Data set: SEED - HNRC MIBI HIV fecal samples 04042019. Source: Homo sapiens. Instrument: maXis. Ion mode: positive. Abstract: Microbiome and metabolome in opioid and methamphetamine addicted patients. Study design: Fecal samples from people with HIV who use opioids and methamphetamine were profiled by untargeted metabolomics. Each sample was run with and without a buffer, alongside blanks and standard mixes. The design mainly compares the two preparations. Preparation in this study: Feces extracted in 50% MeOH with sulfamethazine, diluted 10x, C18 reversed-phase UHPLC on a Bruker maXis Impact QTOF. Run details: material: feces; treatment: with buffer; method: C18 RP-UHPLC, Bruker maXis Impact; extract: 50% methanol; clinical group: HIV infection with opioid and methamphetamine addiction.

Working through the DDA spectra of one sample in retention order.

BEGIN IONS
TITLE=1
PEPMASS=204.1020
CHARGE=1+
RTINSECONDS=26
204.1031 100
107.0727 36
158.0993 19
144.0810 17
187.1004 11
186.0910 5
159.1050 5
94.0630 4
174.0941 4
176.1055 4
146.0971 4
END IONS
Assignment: Peaks explained: 186.0910 C12H12NO+, 146.0971 C10H12N+, 144.0810 C10H10N+. Composition C12H14NO2+; not identified further.
Ranked candidates for C12H13NO2 [M+H]+: 0.11 Cc1ccc(Cc2ccc(CO)o2)cn1 (in silico); 0.89 something else

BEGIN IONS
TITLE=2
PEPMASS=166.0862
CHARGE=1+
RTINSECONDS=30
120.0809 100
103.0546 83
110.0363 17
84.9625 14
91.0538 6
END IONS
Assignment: Assigned ions: 120.0809 C8H10N+, 103.0546 C8H7+, 91.0538 C7H7+. Ion C9H12NO2+, likely [M+H]+ of C9H11NO2; structure open.
Ranked candidates for C9H11NO2 [M+H]+: 0.44 Phenylalanine, NC(Cc1ccccc1)C(=O)O; 0.56 something else

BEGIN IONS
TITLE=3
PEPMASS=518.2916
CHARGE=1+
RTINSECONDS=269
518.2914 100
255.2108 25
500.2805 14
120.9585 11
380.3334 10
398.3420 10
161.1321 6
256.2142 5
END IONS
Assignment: Ion C27H45NNaO5S+, likely [M+Na]+ of C27H45NO5S; structure open. Another ion of the same compound would help confirm this.

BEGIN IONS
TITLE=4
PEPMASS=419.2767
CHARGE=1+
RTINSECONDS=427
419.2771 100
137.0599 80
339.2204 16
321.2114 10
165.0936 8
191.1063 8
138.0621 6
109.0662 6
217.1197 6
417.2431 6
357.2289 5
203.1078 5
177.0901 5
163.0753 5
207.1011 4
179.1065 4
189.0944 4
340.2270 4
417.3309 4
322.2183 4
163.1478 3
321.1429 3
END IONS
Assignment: Ion C23H40NaO5+, likely [M+Na]+ of C23H40O5; structure open. Another ion of the same compound would help confirm this.
